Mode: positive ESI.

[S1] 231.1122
Large (25-100%) | 158.0944 [C11H12N+ loss of C2H3NO2] 214.0857 [C13H12NO2+ loss of NH3]
Medium (5-25%) | 130.0637 [C9H8N+ indolylmethyl (quinolinium)] 143.0726 [C10H9N+•] 144.0805 [C10H10N+ loss of C3H5NO2] 154.0619 156.0798 [C11H10N+ loss of C2H5NO2] 157.0890 159.0979 167.0719 168.0772 169.0840 188.0706 [C11H10NO2+ loss of C2H5N] 215.0895 231.1110 [C13H15N2O2+ precursor]
Small (0-5%) | 102.0539 [C4H8NO2+ loss of C9H7N] 115.0503 [C4H7N2O2+ loss of C9H8] 131.0700 146.0589 [C9H8NO+ loss of C4H7NO] 155.0610 196.0754 [C13H10NO+ loss of H2O + NH3]
Interpretation: [M+H]+ of Tetrahydroharman-3-carboxylic acid (C13H14N2O2); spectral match. CC1NC(C(=O)O)Cc2c1[nH]c1ccccc21. tR 2.2 min.

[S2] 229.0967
Large (25-100%) | 183.0894 [C12H11N2+ loss of CH2O2] 229.0973 [C13H13N2O2+ precursor]
Medium (5-25%) | 84.0791 115.0561 133.0735 142.0612 156.0721 158.0973 160.0756 [C10H10NO+ loss of C3H3NO] 184.0971 188.0728 211.1310 214.0837
Small (0-5%) | 82.0633 85.0835 112.1106 120.0753 132.0964 149.1318 150.9878 168.0766 197.7795
Interpretation: Likely formula C13H12N2O2 ([M+H]+, ion C13H13N2O2+). tR 2.3 min.

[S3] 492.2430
Large (25-100%) | 159.1113 [C7H15N2O2+] 187.1094 188.0703 [C11H10NO2+] 205.0966 [C11H13N2O2+] 306.1456 [C20H20NO2+ loss of C3H14N4O5]
Medium (5-25%) | 84.0788 86.0945 110.0672 114.0905 [C6H12NO+] 120.0807 [C8H10N+] 132.0973 144.0820 146.0604 159.0901 [C10H11N2+] 206.0987 227.1009 [C10H15N2O4+] 239.1466 [C10H23O6+] 279.1286 [C9H19N4O6+] 288.1535 [C12H22N3O5+] 307.1472 474.2293 [C23H32N5O6+ loss of H2O] 475.2359
Interpretation: Likely formula C23H33N5O7 ([M+H]+, ion C23H34N5O7+). tR 2.5 min.
Ranked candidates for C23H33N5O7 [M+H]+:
CC(C)C(NC(=O)C(N)CO)C(=O)NC(C(=O)NC(Cc1c[nH]c2ccccc12)C(=O)O)C(C)O (in silico): 0.18
something else: 0.82

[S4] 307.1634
Large (25-100%) | 136.0739 [C8H10NO+ loss of C8H13NO3] 138.0903 [C8H12NO+ loss of C8H11NO3] 164.0693 [C9H10NO2+ loss of C7H13NO2] 182.0789
Medium (5-25%) | 124.0710 146.0232 152.0683 165.0733 170.0821 183.0872 289.1534 [C16H21N2O3+ loss of H2O] 307.1647 [C16H23N2O4+ precursor]
Small (0-5%) | 130.0615 137.0737 139.0912 176.0849 179.0872 184.0951 [C9H14NO3+ loss of C7H9NO] 201.1238 250.1571 305.1137 305.1484
Interpretation: Composition C16H23N2O4+; not identified further. tR 2.6 min.

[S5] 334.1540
Large (25-100%) | 130.0634 [C9H8N+]
Medium (5-25%) | 131.0662 144.0807 [C10H10N+ loss of C10H10N2O2] 171.0876 188.0676 205.0952 [C11H13N2O2+ loss of C9H7N] 217.0959 [C12H13N2O2+ loss of C8H7N] 257.1042
Small (0-5%) | 154.0643 258.1158 259.1202
Interpretation: Level 3: C20H19N3O2 | [M+H]+ | O=C(O)C(Cc1c[nH]c2ccccc12)NCc1c[nH]c2ccccc12 or isomer. tR 2.8 min.

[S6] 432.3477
Large (25-100%) | 112.0747 [C6H10NO+] 144.0449 162.1135 309.1286 414.3363 [C27H44NO2+ loss of H2O] 415.3401 [C27H45NO2+•]
Medium (5-25%) | 114.0374 130.0634 [C9H8N+] 146.0294 157.0944 159.1180 161.1327 164.0694 [C9H10NO2+] 182.0794 [C9H12NO3+] 219.0862 220.0983 331.1631 412.2017 414.2433 416.3481 430.2262 432.3495 [C27H46NO3+ precursor]
Interpretation: Composition C27H46NO3+; not identified further. tR 3.1 min.

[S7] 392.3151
Large (25-100%) | 356.2937 [C24H38NO+ loss of 2 H2O] 357.2975
Medium (5-25%) | 215.1796 321.2549 [C24H33+ loss of H9NO3] 327.2670 [C23H35O+ loss of CH7NO2] 339.2662 [C24H35O+ loss of 2 H2O + NH3] 340.2707 355.2630 373.2727 374.3048 [C24H40NO2+ loss of H2O]
Small (0-5%) | 337.2536
Interpretation: Composition C24H42NO3+; not identified further. This ion alone may not settle the call. tR 3.8 min.

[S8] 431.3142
Large (25-100%) | 395.2927 [C27H39O2+ loss of 2 H2O] 396.2961 413.3005 [C27H41O3+ loss of H2O] 431.3146 [C27H43O4+ precursor]
Medium (5-25%) | 105.0698 [C8H9+] 107.0459 109.0943 133.1024 157.0946 161.1352 167.0845 [C13H11+] 169.0987 187.1448 209.1297 211.1457 [C16H19+] 235.1688 [C15H23O2+ loss of C12H20O2] 287.2012 288.2021 299.2309 313.2145 [C21H29O2+ loss of C6H14O2] 377.2834 [C27H37O+ loss of 3 H2O] 377.3014 [C24H41O3+ loss of C3H2O]
Interpretation: Composition C27H43O4+; not identified further. tR 4.0 min.

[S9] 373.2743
Large (25-100%) | 131.0840 [C10H11+] 147.1146 227.1788 [C17H23+ loss of C7H14O3] 355.2628 [C24H35O2+ loss of H2O] 356.2632 373.2780
Medium (5-25%) | 95.0849 [C7H11+] 100.0478 107.0839 [C8H11+] 119.0839 [C9H11+] 125.0045 129.0725 133.1033 159.1156 [C12H15+] 162.1143 197.1366 204.1475 235.1396 255.1720 [C18H23O+ loss of C6H14O2] 279.2137 315.1252 328.2877
Interpretation: Composition C24H37O3+; not identified further. tR 4.0 min.

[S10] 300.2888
Large (25-100%) | 282.2789 [C18H36NO+ loss of H2O] 300.2881 [C18H38NO2+ precursor]
Medium (5-25%) | 95.0845 [C7H11+] 109.1001 [C8H13+ loss of C10H25NO2] 264.2664 [C18H34N+ loss of 2 H2O] 279.2287 280.2647 281.2422 283.2722 297.2412
Small (0-5%) | 84.0791 151.1465 [C11H19+ loss of C7H19NO2] 156.1465 196.1063 238.2544 243.2121 244.2110 253.2575 281.2683 282.1218 284.2859 298.2548
Interpretation: Composition C18H38NO2+; not identified further. tR 4.1 min.

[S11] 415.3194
Large (25-100%) | 397.3062 [C27H41O2+ loss of H2O]
Medium (5-25%) | 93.0650 105.0706 117.0665 128.0560 129.0610 133.0973 143.0833 145.0964 159.1130 161.1330 171.1245 173.1298 239.1738 241.1904 251.1887 254.2021 289.2100 301.2122 398.3147 [C27H42O2+•] 398.3816 415.3232 [C27H43O3+ precursor]
Interpretation: Composition C27H43O3+; not identified further. Likely class: Steroids and steroid derivatives. tR 4.4 min.

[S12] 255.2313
Large (25-100%) | 83.0847 [C6H11+ loss of C10H20O2] 149.1304 219.2102 [C16H27+ loss of 2 H2O] 237.2192 [C16H29O+ loss of H2O]
Medium (5-25%) | 81.0669 85.1003 [C6H13+ loss of C10H18O2] 95.0842 [C7H11+ loss of C9H20O2] 97.0637 [C6H9O+ loss of C10H22O] 97.0995 107.0844 [C8H11+ loss of C8H20O2] 109.0992 111.0790 [C7H11O+ loss of C9H20O] 121.0985 123.1167 [C9H15+ loss of C7H16O2] 135.1155 [C10H15+ loss of C6H16O2] 139.1080 163.1469 167.1416 [C11H19O+ loss of C5H12O] 177.1631 [C13H21+ loss of C3H10O2] 181.1550 220.2114 238.2229
Interpretation: Composition C16H31O2+; not identified further. tR 4.7 min.

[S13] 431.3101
Large (25-100%) | 106.0479 145.0594 [C5H9N2O3+] 326.2682 [C19H36NO3+ loss of C3H7NO3] 413.3011 [C22H41N2O5+ loss of H2O]
Medium (5-25%) | 88.0380 [C3H6NO2+] 109.1002 [C8H13+] 163.0698 [C5H11N2O4+] 187.0701 [C7H11N2O4+] 251.2355 [C17H31O+ loss of C5H12N2O5] 280.2621 [C18H34NO+ loss of C4H9NO5] 298.2739 [C18H36NO2+ loss of C4H7NO4] 299.2701 308.2581 [C19H34NO2+ loss of C3H9NO4] 327.2743 379.2995 395.2914 397.3028 415.3093
Small (0-5%) | 81.0681 121.1019 233.2285 328.2716
Interpretation: Likely formula C22H42N2O6 ([M+H]+, ion C22H43N2O6+). Likely class: Carboxylic acids and derivatives. tR 4.8 min.
Ranked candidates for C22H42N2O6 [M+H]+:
N-3-hydroxy-13-methyl-hexadecanoyl glycyl-serine, CC(C)CCCCCCCCCCCC(O)CC(=O)NCC(=O)NC(CO)C(=O)O: 0.46
CCCCCCCCCCCCCCC(O)CC(=O)NCC(=O)NC(CO)C(=O)O (in silico): 0.04
something else: 0.50

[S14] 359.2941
Large (25-100%) | 359.2946 [C24H39O2+ precursor]
Medium (5-25%) | 81.0686 [C6H9+] 95.0848 [C7H11+] 107.0850 [C8H11+] 109.0995 [C8H13+] 121.1002 [C9H13+] 135.1151 [C10H15+] 149.1313 [C11H17+] 163.1469 [C12H19+ loss of C12H20O2] 167.1052 [C10H15O2+ loss of C14H24] 177.1630 [C13H21+ loss of C11H18O2] 181.1214 [C11H17O2+ loss of C13H22] 195.1375 [C12H19O2+ loss of C12H20] 203.1787 [C15H23+ loss of C9H16O2] 209.1541 223.1698 235.1687 [C15H23O2+ loss of C9H16] 249.1848 [C16H25O2+ loss of C8H14] 263.2007 [C17H27O2+ loss of C7H12] 277.2136 [C18H29O2+ loss of C6H10] 323.2732 [C24H35+ loss of 2 H2O] 341.2820 [C24H37O+ loss of H2O]
Interpretation: [M+H-H2O]+, C24H40O3, CC(CCC(=O)O)C1CCC2C3CCC4CC(O)CCC4(C)C3CCC12C, Lithocholic acid [level 2]. tR 5.1 min.

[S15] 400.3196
Large (25-100%) | 107.0849 [C8H11+] 109.0999 [C8H13+] 135.1166 [C10H15+] 149.1327 163.1466 [C12H19+] 283.2636 323.2738 341.2809 [C24H37O+ loss of C2H5NO] 359.2932 [C24H39O2+ loss of C2H3N]
Medium (5-25%) | 81.0677 93.0692 [C7H9+] 95.0844 [C7H11+] 121.1003 [C9H13+] 123.1158 [C9H15+] 133.1042 147.1170 [C11H15+] 175.1473 [C13H19+] 195.1354 209.1525 [C13H21O2+ loss of C13H21N] 245.2184 249.1823 [C16H25O2+ loss of C10H17N] 360.2989
Interpretation: Composition C26H42NO2+; not identified further. tR 5.2 min.

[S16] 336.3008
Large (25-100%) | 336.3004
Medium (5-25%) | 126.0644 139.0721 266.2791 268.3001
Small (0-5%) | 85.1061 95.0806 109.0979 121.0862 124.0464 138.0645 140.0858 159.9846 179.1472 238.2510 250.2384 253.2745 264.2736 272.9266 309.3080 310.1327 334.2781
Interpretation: No annotation. tR 5.6 min.

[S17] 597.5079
Large (25-100%) | 299.2578 [C18H35O3+]
Medium (5-25%) | 109.0990 123.1166 [C9H15+] 141.1275 [C9H17O+] 281.2468 [C18H33O2+] 300.2615 301.2626
Small (0-5%) | 95.0860 97.0973 253.2543
Interpretation: Composition C36H69O6+; not identified further. tR 5.7 min.

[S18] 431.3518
Large (25-100%) | 151.0743 [C9H11O2+] 431.3503 [C28H47O3+ precursor]
Medium (5-25%) | 83.0837 152.0743 177.0897 [C11H13O2+] 191.1029 205.1236 217.1218 [C14H17O2+] 221.1148 [C13H17O3+] 231.1355 [C15H19O2+] 293.2850 413.3431
Small (0-5%) | 109.0998 111.1161 123.0773 165.0885 203.1058 [C13H15O2+] 222.1230
Interpretation: Composition C28H47O3+; not identified further. tR 5.8 min.

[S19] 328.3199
Large (25-100%) | 328.3207 [C20H42NO2+ precursor]
Medium (5-25%) | 311.2929 [C20H39O2+ loss of NH3]
Small (0-5%) | 95.0851 [C7H11+] 111.1181 125.1303 127.1227 137.1355 176.0765 179.1793 [C13H23+ loss of C7H19NO2] 195.1771 199.1718 230.1149 249.2768 251.2331 267.1420 267.2686 280.2324 309.6667 310.3143 312.2980 313.3338 326.3048
Interpretation: Composition C20H42NO2+; not identified further. tR 6.7 min.

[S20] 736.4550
Large (25-100%) | 165.0905 [C10H13O2+] 308.0898
Medium (5-25%) | 76.0199 166.0921 179.0483 233.0576 309.0910
Small (0-5%) | 162.0207 [C5H8NO3S+]
Interpretation: Composition C39H66N3O8S+; not identified further. tR 6.8 min.

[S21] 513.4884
Large (25-100%) | 95.0838 239.2359 [C16H31O+] 257.2453 [C16H33O2+] 275.2579 [C16H35O3+]
Medium (5-25%) | 81.0697 [C6H9+] 83.0851 [C6H11+] 85.1013 [C6H13+] 89.0577 97.0986 99.1159 [C7H15+] 103.0723 109.0985 113.1304 123.1156 [C9H15+] 137.1306 163.1306 221.2261 [C16H29+] 258.2505 276.2609 403.2870 499.3799 511.3444
Interpretation: Composition C32H65O4+; not identified further. tR 6.9 min.

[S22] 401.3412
Large (25-100%) | 137.0594 [C8H9O2+] 177.0920
Medium (5-25%) | 94.0713 95.0863 109.0635 [C7H9O+] 119.0930 135.1141 138.0611 163.0774 176.0815 191.1054 [C12H15O2+] 194.0145 247.1730 303.2332 319.2624 [C21H35O2+ loss of C6H10] 358.8358 359.2450 373.1808
Small (0-5%) | 97.1005 [C7H13+] 99.1219 117.0726 150.0632
Interpretation: Composition C27H45O2+; not identified further. tR 6.9 min.
Ranked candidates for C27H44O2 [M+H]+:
2,8-dimethyl-2-(4,8,12-trimethyltridecyl)chromen-6-ol, Cc1cc(O)cc2c1OC(C)(CCCC(C)CCCC(C)CCCC(C)C)C=C2: 0.21
CC(C)=CCCC(C)CCCC(C)CCCC1(C)CCc2cc(O)cc(C)c2O1: 0.08
CC(=CCCC(C)CCCC1(C)CCc2cc(O)cc(C)c2O1)CCCC(C)C: 0.06
CC(=CCCC1(C)CCc2cc(O)cc(C)c2O1)CCCC(C)CCCC(C)C: 0.06
something else: 0.59

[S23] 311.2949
Large (25-100%) | 97.0996 [C7H13+] 121.1000 [C9H13+ loss of C11H26O2] 135.1163 [C10H15+ loss of C10H24O2] 247.2422 [C18H31+ loss of C2H8O2] 265.2520 [C18H33O+ loss of C2H6O] 311.2950 [C20H39O2+ precursor]
Medium (5-25%) | 81.0689 [C6H9+] 83.0851 [C6H11+] 95.0844 [C7H11+] 97.0632 [C6H9O+] 107.0836 109.0998 [C8H13+] 111.0789 [C7H11O+] 111.1157 [C8H15+] 125.0946 [C8H13O+ loss of C12H26O] 125.1313 [C9H17+ loss of C11H22O2] 149.1319 [C11H17+ loss of C9H22O2] 163.1467 [C12H19+ loss of C8H20O2] 177.1623 191.1770 248.2447 266.2565
Interpretation: Likely formula C20H38O2 ([M+H]+, ion C20H39O2+). tR 6.9 min.

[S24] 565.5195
Large (25-100%) | 265.2525 [C18H33O+]
Medium (5-25%) | 81.0678 83.0850 [C6H11+] 85.0967 95.0841 [C7H11+] 97.1007 [C7H13+] 99.1174 121.1003 [C9H13+] 135.1156 [C10H15+] 137.1323 [C10H17+] 139.1107 [C9H15O+] 149.1348 153.1288 163.1467 [C12H19+] 209.1861 247.2427 266.2530 283.2606 [C18H35O2+] 529.4897 547.5075 [C36H67O3+ loss of H2O] 562.4255 563.4338
Interpretation: Composition C36H69O4+; not identified further. tR 7.0 min.

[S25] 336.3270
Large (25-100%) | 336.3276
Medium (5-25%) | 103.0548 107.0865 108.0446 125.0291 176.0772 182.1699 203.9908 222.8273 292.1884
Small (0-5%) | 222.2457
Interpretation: Not annotated. tR 7.6 min.

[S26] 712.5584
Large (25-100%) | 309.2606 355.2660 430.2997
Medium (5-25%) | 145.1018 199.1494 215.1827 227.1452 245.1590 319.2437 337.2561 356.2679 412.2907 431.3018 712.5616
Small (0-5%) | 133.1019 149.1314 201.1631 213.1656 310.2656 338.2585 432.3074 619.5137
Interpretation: Not annotated. tR 8.9 min.

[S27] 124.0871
Large (25-100%) | 124.0868 [C6H10N3+ precursor]
Medium (5-25%) | 83.0592 [C4H7N2+ loss of C2H3N]
Small (0-5%) | 96.0450 108.0677 [C6H8N2+•]
Interpretation: Composition C6H10N3+; not identified further. tR 9.0 min.

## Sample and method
Organism or sample type: Homo sapiens
MS platform: maXis
Method: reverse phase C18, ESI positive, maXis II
Clinical group: healthy
Material: feces
Extract: methanol-water (1:1)
Project: twin study
